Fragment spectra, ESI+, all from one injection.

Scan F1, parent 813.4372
70.066:100.0 [C4H8N+]  72.082:35.3 [C4H10N+]  74.061:3.4  86.097:14.2 [C5H12N+]  115.087:3.1  141.066:5.0 [C6H9N2O2+]
159.077:13.4 [C6H11N2O3+]  169.134:2.1  171.113:10.6 [C8H15N2O2+]  183.150:97.2 [C10H19N2O+]  187.072:13.7 [C7H11N2O4+]  197.129:3.6
199.108:14.6 [C9H15N2O3+]  211.145:52.5 [C11H19N2O2+]  215.140:15.3 [C10H19N2O3+]  217.119:66.9 [C9H17N2O4+]  228.172:3.1  241.119:7.1 [C11H17N2O4+]
257.114:2.3  268.167:7.0 [C13H22N3O3+]  284.124:3.0  286.141:2.5  294.182:17.3 [C15H24N3O3+]  300.156:4.4 [C13H22N3O5+]
312.192:41.1 [C15H26N3O4+]  318.167:21.5 [C13H24N3O6+]  383.193:2.1  528.305:6.7
ID: C36H61N8O13+; most likely C36H60N8O13 as [M+H]+. No structure assigned. Class: Polypeptides. Confidence 0.98. It comes off at 273 s.

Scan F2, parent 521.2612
70.066:29.3 [C4H8N+]  72.082:5.1 [C4H10N+]  84.045:3.8  84.082:3.1  86.061:2.7  86.097:52.9 [C5H12N+]
102.056:6.1 [C4H8NO2+]  116.071:74.1 [C5H10NO2+]  120.082:4.9 [C8H10N+]  129.103:3.3  136.076:100.0 [C8H10NO+]  202.087:13.4 [C12H12NO2+]
215.141:2.8  229.155:47.0 [C11H21N2O3+]  247.108:2.5  265.119:66.8 [C13H17N2O4+]  293.114:95.1 [C14H17N2O5+]  406.198:6.5 [C20H28N3O6+]
ID: C25H37N4O8+; most likely C25H36N4O8 as [M+H]+. No structure assigned. Class: Carboxylic acids and derivatives. Confidence 1.00. It comes off at 276 s.
Chance of each structure for C25H36N4O8 [M+H]+: 0.08 CCC(C)C(NC(=O)C(CCC(=O)O)NC(=O)C(N)Cc1ccc(O)cc1)C(=O)N1CCCC1C(=O)O (in silico); 0.07 CC(C)CC(NC(=O)C(CCC(=O)O)NC(=O)C(N)Cc1ccc(O)cc1)C(=O)N1CCCC1C(=O)O (in silico); 0.85 something else

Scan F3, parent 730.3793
70.066:100.0 [C4H8N+]  72.082:2.6  84.045:6.5 [C4H6NO+]  84.082:2.2  86.097:21.4 [C5H12N+]  101.072:5.9 [C4H9N2O+]
102.056:3.3  120.081:22.6 [C8H10N+]  131.118:3.7  148.061:8.8 [C5H10NO4+]  181.097:5.2 [C9H13N2O2+]  208.111:3.4
209.093:6.4 [C10H13N2O3+]  217.134:79.1 [C13H17N2O+]  233.166:7.0 [C14H21N2O+]  242.151:4.7 [C11H20N3O3+]  245.110:14.3 [C5H17N4O7+]  245.133:46.3 [C19H17+]
261.160:2.1  355.161:5.3  358.214:11.6 [C20H28N3O3+]  375.240:4.9  486.272:6.4
ID: C35H52N7O10+; most likely C35H51N7O10 as [M+H]+. No structure assigned. Class: Polypeptides. Confidence 0.98. It comes off at 278 s.
Chance of each structure for C35H51N7O10 [M+H]+: 0.15 CC(C)CC(NC(=O)C(Cc1ccccc1)NC(=O)C1CCCN1)C(=O)NC(CCC(N)=O)C(=O)N1CCCC1C(=O)NC(CCC(=O)O)C(=O)O (in silico); 0.85 something else

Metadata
Organism: Bifidobacterium longum
Instrument: Q Exactive
Study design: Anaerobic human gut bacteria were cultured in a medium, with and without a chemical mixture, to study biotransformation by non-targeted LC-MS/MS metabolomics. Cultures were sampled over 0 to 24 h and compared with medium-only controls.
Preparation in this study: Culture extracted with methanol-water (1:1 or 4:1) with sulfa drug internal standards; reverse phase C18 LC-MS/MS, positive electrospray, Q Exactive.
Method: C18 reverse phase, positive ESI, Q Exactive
Extract: methanol-water 4:1
Treatment: chemical mixture added
Strain: ATCC 15697
Time: 18 h
Title: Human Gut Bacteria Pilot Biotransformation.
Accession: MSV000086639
